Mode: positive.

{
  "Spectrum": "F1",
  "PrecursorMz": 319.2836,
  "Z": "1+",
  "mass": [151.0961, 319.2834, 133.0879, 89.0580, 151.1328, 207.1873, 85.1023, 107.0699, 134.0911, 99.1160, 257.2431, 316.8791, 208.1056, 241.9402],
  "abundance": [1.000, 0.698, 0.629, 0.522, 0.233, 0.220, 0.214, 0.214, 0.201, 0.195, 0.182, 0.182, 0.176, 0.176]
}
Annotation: Ion C18H39O4+, likely [M+H]+ of C18H38O4; structure open. Likely class: Organooxygen compounds. RT 6.7 min.
Peaks:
m/z 85.1023 C6H13+
m/z 99.1160 C7H15+
m/z 107.0699 C4H11O3+
m/z 151.0961 C6H15O4+
m/z 319.2834 C18H39O4+ precursor
Chance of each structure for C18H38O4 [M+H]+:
Triethylene Glycol Monododecyl Ether, CCCCCCCCCCCCOCCOCCOCCO (19%)
2-[2-[2-(4-methylundecoxy)ethoxy]ethoxy]ethanol, CCCCCCCC(C)CCCOCCOCCOCCO (5%)
not listed (76%)

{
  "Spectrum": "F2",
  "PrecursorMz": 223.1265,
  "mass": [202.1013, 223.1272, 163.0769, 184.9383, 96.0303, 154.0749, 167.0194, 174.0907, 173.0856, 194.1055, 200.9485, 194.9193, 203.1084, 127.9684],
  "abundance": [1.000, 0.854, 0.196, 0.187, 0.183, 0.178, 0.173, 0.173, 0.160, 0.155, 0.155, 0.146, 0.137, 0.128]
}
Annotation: Unknown. RT 5.0 min.

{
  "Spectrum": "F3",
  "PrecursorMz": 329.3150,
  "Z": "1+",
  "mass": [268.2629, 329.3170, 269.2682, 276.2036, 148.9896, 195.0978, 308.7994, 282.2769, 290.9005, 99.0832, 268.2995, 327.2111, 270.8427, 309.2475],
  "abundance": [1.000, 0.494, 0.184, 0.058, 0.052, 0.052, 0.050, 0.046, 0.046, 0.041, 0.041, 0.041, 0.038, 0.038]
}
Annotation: Ion C19H41N2O2+, likely [M+H]+ of C19H40N2O2; structure open. RT 5.3 min.
Peaks:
m/z 268.2629 C17H34NO+
m/z 268.2995 C18H38N+
m/z 282.2769 C18H36NO+
m/z 329.3170 C19H41N2O2+ precursor
Chance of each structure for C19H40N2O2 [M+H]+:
N,N-dimethyl-3-(tetradecanoylamino)propan-1-amine oxide, CCCCCCCCCCCCCC(=O)NCCC[N+](C)(C)[O-] (50%)
not listed (50%)

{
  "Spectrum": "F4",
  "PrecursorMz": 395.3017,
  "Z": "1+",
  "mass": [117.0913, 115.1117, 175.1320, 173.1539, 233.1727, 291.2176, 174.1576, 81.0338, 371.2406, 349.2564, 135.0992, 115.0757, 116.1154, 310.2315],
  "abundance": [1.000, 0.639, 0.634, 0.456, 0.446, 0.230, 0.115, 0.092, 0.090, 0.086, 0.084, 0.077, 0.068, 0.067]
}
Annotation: Ion C20H43O7+, likely [M+H]+ of C20H42O7; structure open. Likely class: Organooxygen compounds. RT 7.4 min.
Peaks:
m/z 81.0338 C5H5O+
m/z 115.0757 C6H11O2+
m/z 115.1117 C7H15O+
m/z 117.0913 C6H13O2+
m/z 173.1539 C10H21O2+
m/z 175.1320 C9H19O3+
m/z 233.1727 C12H25O4+
m/z 291.2176 C15H31O5+
m/z 349.2564 C18H37O6+
Chance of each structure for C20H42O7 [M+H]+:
CCOCC(C)OCC(C)OCC(C)OCC(C)OCC(C)OCC(C)O (30%)
CCOC(C)COC(C)COC(C)COC(C)COC(C)COC(C)CO (30%)
not listed (40%)

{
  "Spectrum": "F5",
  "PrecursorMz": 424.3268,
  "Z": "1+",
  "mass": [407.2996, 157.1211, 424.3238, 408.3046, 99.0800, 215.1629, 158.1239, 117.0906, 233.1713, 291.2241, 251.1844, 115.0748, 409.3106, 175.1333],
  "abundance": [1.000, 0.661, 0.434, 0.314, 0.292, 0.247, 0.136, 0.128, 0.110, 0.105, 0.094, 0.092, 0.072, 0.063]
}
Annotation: Ion C21H46NO7+, likely [M+NH4]+ of C21H42O7; structure open. RT 5.0 min.
Peaks:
m/z 99.0800 C6H11O+
m/z 115.0748 C6H11O2+
m/z 117.0906 C6H13O2+
m/z 157.1211 C9H17O2+
m/z 175.1333 C9H19O3+
m/z 215.1629 C12H23O3+
m/z 251.1844 C12H27O5+
m/z 407.2996 C21H43O7+
m/z 424.3238 C21H46NO7+ precursor
Chance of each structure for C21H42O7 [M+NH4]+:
C=CCOCC(C)OCC(C)OCC(C)OCC(C)OCC(C)OCC(C)O (48%)
1,5,9,13,17,21,25-heptaoxacyclooctacosane, C1COCCCOCCCOCCCOCCCOCCCOCCCOC1 (3%)
not listed (49%)

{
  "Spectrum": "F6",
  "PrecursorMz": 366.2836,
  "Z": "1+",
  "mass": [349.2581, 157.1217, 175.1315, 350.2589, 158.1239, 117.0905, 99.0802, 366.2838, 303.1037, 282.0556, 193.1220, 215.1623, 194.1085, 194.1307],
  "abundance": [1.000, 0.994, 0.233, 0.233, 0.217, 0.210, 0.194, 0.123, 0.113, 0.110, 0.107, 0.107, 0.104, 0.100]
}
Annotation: Ion C18H40NO6+, likely [M+NH4]+ of C18H36O6; structure open. RT 4.6 min.
Peaks:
m/z 99.0802 C6H11O+
m/z 117.0905 C6H13O2+
m/z 157.1217 C9H17O2+
m/z 175.1315 C9H19O3+
m/z 193.1220 C12H17O2+
m/z 349.2581 C18H37O6+
m/z 366.2838 C18H40NO6+ precursor
Chance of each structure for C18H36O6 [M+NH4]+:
CC1COC(C)COC(C)COC(C)COC(C)COC(C)CO1 (8%)
1,5,9,13,17,21-hexaoxacyclotetracosane, C1COCCCOCCCOCCCOCCCOCCCOC1 (4%)
C=CCOCC(C)OCC(C)OCC(C)OCC(C)OCC(C)O (3%)
not listed (85%)

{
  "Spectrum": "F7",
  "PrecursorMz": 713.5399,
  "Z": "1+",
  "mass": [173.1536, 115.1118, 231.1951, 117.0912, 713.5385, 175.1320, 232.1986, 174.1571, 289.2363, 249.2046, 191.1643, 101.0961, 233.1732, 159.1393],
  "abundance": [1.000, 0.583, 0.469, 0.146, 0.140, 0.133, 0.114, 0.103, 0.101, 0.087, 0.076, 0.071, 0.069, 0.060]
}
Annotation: Composition C37H77O12+; not identified further. Likely class: Organooxygen compounds. RT 7.0 min.
Peaks:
m/z 101.0961 C6H13O+
m/z 115.1118 C7H15O+
m/z 117.0912 C6H13O2+
m/z 159.1393 C9H19O2+
m/z 173.1536 C10H21O2+
m/z 175.1320 C9H19O3+
m/z 191.1643 C10H23O3+
m/z 231.1951 C13H27O3+
m/z 233.1732 C12H25O4+
m/z 249.2046 C13H29O4+
m/z 289.2363 C16H33O4+
m/z 713.5385 C37H77O12+ precursor

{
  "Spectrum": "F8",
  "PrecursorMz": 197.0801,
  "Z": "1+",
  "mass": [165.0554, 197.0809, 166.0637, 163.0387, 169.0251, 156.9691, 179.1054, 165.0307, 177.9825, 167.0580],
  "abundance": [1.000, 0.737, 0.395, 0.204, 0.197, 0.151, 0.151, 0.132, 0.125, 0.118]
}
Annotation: Ion C10H13O4+, likely [M+H]+ of C10H12O4; structure open. RT 4.4 min.
Peaks:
m/z 163.0387 C9H7O3+
m/z 165.0554 C9H9O3+
m/z 197.0809 C10H13O4+ precursor
Chance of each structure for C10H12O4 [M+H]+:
Methyl beta-orcinolcarboxylate, COC(=O)c1c(C)cc(O)c(C)c1O (34%)
Sparassol, COC(=O)c1c(C)cc(OC)cc1O (5%)
Methyl 3,4-dimethoxybenzoate, COC(=O)c1ccc(OC)c(OC)c1 (3%)
not listed (58%)

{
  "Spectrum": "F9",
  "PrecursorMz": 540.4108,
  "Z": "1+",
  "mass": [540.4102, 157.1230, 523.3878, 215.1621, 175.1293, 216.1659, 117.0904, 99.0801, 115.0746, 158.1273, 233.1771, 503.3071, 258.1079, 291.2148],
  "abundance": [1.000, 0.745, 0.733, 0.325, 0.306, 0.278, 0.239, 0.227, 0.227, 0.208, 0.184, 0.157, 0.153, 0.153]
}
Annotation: Composition C27H58NO9+; not identified further. RT 5.6 min.
Peaks:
m/z 99.0801 C6H11O+
m/z 115.0746 C6H11O2+
m/z 117.0904 C6H13O2+
m/z 157.1230 C9H17O2+
m/z 215.1621 C12H23O3+
m/z 291.2148 C15H31O5+
m/z 523.3878 C27H55O9+
m/z 540.4102 C27H58NO9+ precursor

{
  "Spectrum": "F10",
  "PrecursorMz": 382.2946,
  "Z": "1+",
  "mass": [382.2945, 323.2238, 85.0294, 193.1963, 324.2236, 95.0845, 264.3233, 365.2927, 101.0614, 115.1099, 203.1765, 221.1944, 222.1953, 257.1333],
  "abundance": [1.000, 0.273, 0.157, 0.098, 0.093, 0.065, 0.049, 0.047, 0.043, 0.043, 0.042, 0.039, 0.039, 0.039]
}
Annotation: [M+H]+ of CAR 15:2, C22H39NO4 (rule-based lipid annotation). RT 5.3 min.
Peaks:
m/z 85.0294 C4H5O2+
m/z 95.0845 C7H11+
m/z 101.0614 C5H9O2+
m/z 115.1099 C7H15O+
m/z 193.1963 C14H25+
m/z 323.2238 C19H31O4+
m/z 382.2945 C22H40NO4+ precursor

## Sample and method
Organism: Homo sapiens
MS platform: maXis
Material: skin swab, armpit
Method: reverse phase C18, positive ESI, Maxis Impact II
Clinical group: healthy
Time: Week 6
Title: Lululemon clothes study
Tags: clothes, beauty
